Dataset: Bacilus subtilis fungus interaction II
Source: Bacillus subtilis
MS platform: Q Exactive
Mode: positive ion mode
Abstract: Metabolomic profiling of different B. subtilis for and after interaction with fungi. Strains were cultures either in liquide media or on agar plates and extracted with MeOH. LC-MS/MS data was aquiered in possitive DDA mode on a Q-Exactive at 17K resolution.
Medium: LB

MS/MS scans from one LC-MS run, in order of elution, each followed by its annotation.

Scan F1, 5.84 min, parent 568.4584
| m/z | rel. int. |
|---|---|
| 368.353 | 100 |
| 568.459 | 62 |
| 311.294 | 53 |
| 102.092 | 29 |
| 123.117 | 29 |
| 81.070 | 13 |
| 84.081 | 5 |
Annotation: Ion formula C33H62NO6+; adduct and structure open. Estimated probability 0.99.
Peak assignments: 568.459 = C33H62NO6+ (precursor); 368.353 = C23H46NO2+; 311.294 = C20H39O2+; 123.117 = C9H15+; 102.092 = C5H12NO+; 84.081 = C5H10N+; 81.070 = C6H9+

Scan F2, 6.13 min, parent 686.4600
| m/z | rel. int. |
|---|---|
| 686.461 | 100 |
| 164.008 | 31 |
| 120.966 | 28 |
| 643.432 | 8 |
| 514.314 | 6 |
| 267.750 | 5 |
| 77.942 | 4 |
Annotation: Not annotated.

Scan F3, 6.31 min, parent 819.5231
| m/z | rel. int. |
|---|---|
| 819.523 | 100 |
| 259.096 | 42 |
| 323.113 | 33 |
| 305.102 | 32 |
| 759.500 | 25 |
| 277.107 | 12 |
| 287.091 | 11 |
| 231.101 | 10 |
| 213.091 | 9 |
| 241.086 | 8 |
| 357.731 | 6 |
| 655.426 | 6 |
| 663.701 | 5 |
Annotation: Unassigned.

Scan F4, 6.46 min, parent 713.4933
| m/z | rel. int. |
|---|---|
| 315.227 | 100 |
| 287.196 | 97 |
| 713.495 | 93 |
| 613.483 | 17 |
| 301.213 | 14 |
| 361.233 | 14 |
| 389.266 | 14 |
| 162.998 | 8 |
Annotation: Unassigned.

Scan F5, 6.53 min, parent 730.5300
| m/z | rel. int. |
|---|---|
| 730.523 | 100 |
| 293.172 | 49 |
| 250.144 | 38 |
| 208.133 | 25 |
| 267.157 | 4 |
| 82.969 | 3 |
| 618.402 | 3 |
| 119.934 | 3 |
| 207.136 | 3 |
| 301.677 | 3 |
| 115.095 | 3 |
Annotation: No confident match or formula.

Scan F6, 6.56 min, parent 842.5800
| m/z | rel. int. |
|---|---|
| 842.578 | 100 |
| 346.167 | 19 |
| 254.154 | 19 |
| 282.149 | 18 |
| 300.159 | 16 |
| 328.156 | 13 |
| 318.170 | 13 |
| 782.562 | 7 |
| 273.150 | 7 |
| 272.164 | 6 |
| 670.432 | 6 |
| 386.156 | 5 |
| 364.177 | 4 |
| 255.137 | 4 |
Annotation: No confident match or formula.

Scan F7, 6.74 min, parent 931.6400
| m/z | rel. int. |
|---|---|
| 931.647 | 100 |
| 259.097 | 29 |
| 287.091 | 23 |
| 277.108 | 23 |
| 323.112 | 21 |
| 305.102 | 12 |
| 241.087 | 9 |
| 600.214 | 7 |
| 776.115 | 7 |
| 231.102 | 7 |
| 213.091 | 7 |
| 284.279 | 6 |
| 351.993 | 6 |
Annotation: Not annotated.

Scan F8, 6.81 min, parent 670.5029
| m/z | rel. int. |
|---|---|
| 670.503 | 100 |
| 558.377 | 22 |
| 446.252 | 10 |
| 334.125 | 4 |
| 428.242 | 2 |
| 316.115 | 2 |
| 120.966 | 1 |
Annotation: No confident match or formula.

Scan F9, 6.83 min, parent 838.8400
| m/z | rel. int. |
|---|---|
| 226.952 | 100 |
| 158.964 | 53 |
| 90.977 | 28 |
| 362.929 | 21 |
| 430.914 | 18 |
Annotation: Not annotated.

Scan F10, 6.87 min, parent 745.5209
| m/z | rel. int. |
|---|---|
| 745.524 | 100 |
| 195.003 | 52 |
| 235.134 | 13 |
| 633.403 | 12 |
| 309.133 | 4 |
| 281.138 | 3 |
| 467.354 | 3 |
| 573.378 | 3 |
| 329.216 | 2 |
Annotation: Unassigned.

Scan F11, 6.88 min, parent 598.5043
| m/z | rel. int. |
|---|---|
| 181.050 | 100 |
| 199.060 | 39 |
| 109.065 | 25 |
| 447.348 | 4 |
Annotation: Not annotated.

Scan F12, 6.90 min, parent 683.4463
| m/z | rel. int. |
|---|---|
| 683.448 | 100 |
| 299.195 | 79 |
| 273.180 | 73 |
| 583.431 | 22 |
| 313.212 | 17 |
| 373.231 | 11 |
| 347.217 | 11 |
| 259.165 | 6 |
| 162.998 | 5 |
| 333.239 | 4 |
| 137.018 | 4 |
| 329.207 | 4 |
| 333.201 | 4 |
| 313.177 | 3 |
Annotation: Unassigned.

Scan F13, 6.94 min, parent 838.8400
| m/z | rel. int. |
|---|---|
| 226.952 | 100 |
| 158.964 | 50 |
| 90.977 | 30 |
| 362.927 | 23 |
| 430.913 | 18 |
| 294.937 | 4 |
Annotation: Not annotated.

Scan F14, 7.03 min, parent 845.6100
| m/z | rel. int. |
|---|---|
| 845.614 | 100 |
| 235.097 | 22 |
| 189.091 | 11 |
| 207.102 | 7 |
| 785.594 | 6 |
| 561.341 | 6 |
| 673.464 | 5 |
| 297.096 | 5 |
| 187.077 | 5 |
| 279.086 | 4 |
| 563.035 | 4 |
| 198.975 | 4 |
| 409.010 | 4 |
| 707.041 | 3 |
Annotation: No confident match or formula.

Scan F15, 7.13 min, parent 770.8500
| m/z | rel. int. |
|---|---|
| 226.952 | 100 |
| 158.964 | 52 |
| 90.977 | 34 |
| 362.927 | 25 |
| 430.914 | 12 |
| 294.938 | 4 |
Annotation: Unknown.

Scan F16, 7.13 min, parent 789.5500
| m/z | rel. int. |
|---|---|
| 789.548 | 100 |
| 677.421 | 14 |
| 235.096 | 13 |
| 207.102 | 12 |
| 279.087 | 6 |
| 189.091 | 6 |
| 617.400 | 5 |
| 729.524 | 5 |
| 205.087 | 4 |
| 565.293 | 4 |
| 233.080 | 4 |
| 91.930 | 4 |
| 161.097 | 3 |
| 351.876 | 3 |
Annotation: Not annotated.

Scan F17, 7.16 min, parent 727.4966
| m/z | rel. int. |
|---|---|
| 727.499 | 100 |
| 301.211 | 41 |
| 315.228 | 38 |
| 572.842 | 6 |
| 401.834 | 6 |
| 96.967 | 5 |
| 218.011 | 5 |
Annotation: Unknown.

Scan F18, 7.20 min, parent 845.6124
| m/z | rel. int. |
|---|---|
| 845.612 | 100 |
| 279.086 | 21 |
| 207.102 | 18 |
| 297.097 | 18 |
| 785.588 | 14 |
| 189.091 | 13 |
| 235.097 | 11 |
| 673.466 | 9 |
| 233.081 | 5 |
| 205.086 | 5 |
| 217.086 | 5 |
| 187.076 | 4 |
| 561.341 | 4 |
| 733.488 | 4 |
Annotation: No annotation.

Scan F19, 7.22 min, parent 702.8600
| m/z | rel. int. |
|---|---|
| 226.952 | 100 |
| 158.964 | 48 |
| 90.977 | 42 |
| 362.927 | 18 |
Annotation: Unassigned.

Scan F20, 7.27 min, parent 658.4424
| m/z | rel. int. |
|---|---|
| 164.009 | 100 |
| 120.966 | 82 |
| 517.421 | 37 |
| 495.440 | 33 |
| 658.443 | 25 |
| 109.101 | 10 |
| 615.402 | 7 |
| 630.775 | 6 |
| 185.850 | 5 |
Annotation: Likely formula C33H66NO8P ([M+Na]+, ion C33H66NNaO8P+). Estimated probability 0.98.
Peak assignments: 658.443 = C33H66NNaO8P+ (precursor); 615.402 = C31H61NaO8P+ (loss of C2H5N); 517.421 = C31H58NaO4+; 164.009 = C2H8NNaO4P+; 109.101 = C8H13+

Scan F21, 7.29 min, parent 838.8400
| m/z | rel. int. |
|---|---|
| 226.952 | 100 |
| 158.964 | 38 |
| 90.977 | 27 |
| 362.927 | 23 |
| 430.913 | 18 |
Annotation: No annotation.

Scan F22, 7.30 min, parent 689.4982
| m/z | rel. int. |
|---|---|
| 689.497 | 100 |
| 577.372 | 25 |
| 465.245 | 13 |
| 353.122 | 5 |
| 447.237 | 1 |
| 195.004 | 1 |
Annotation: Unknown.

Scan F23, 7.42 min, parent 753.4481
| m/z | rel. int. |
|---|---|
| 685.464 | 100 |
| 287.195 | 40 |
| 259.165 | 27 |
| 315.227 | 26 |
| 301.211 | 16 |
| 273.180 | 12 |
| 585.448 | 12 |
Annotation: Unknown.

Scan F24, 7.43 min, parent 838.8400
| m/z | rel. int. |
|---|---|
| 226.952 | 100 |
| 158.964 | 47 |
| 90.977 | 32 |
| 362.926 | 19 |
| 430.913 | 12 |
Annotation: Unassigned.

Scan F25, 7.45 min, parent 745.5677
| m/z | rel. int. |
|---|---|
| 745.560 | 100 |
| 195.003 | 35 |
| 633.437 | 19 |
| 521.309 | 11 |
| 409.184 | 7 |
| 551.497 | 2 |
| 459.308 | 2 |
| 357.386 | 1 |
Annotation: Unknown.

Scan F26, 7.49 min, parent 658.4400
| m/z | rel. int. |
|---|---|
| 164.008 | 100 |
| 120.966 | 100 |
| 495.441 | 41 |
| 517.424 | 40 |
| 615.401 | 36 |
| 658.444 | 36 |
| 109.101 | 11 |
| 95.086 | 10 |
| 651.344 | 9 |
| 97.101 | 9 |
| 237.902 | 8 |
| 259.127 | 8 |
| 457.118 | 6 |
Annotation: Likely formula C33H66NO8P ([M+Na]+, ion C33H66NNaO8P+). Class: Glycerophospholipids. Estimated probability 0.98.
Peak assignments: 658.444 = C33H66NNaO8P+ (precursor); 615.401 = C31H61NaO8P+ (loss of C2H5N); 517.424 = C31H58NaO4+; 164.008 = C2H8NNaO4P+; 109.101 = C8H13+; 97.101 = C7H13+; 95.086 = C7H11+

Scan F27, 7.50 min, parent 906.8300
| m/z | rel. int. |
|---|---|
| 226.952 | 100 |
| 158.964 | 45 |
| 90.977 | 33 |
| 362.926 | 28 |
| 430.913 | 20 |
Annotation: Unassigned.

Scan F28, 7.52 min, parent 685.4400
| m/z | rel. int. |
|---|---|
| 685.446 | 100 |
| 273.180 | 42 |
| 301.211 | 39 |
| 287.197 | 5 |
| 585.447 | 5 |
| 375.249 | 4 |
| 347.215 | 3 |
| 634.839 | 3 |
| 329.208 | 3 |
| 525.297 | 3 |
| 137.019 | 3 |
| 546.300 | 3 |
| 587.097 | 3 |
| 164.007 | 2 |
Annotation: No annotation.

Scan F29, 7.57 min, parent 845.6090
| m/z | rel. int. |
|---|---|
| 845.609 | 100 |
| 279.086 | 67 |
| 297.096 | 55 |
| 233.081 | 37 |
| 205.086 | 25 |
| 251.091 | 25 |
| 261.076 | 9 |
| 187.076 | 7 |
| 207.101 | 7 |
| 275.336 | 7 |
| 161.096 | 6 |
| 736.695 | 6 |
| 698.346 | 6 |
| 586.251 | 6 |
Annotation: No annotation.

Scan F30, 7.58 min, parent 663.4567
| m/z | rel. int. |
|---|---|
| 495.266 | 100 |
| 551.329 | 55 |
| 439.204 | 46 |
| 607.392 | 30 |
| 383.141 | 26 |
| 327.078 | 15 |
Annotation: Putatively Tris(2,4-di-tert-butylphenyl)phosphate (C42H63O4P, [M+H]+): c1c(C(C)(C)C)ccc(OP(=O)(Oc2ccc(C(C)(C)C)cc2C(C)(C)C)Oc2ccc(C(C)(C)C)cc2C(C)(C)C)c1C(C)(C)C.
Peak assignments: 607.392 = C38H56O4P+ (loss of C4H8); 551.329 = C34H48O4P+; 495.266 = C30H40O4P+; 439.204 = C26H32O4P+; 383.141 = C22H24O4P+

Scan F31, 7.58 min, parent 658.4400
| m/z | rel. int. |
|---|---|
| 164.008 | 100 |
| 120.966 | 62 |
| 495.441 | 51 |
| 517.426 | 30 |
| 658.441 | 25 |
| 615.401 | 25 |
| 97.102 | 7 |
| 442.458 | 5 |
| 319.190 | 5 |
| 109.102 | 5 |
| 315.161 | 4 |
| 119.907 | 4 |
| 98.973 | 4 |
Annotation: Likely formula C33H66NO8P ([M+Na]+, ion C33H66NNaO8P+). Estimated probability 0.98.
Peak assignments: 658.441 = C33H66NNaO8P+ (precursor); 615.401 = C31H61NaO8P+ (loss of C2H5N); 315.161 = C19H23O4+; 164.008 = C2H8NNaO4P+; 109.102 = C8H13+; 97.102 = C7H13+

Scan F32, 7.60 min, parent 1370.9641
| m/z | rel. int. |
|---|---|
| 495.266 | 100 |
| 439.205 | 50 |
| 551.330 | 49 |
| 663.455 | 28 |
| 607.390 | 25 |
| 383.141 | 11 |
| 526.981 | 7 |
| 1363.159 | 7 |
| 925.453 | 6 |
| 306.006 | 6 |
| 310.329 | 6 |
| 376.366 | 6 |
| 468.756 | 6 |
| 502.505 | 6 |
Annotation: Unassigned.

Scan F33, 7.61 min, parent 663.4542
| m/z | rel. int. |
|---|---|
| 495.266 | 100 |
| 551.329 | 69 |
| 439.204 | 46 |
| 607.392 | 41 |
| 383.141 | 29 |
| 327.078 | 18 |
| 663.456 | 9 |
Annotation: Neutral formula C42H63O4P ([M+H]+); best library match Tris(2,4-di-tert-butylphenyl)phosphate, SMILES CC(C)(C)c1ccc(OP(=O)(Oc2ccc(C(C)(C)C)cc2C(C)(C)C)Oc2ccc(C(C)(C)C)cc2C(C)(C)C)c(C(C)(C)C)c1. Possibly an in-source product of F32.
Peak assignments: 663.456 = C42H64O4P+ (precursor); 607.392 = C38H56O4P+ (loss of C4H8); 551.329 = C34H48O4P+; 495.266 = C30H40O4P+; 439.204 = C26H32O4P+; 383.141 = C22H24O4P+
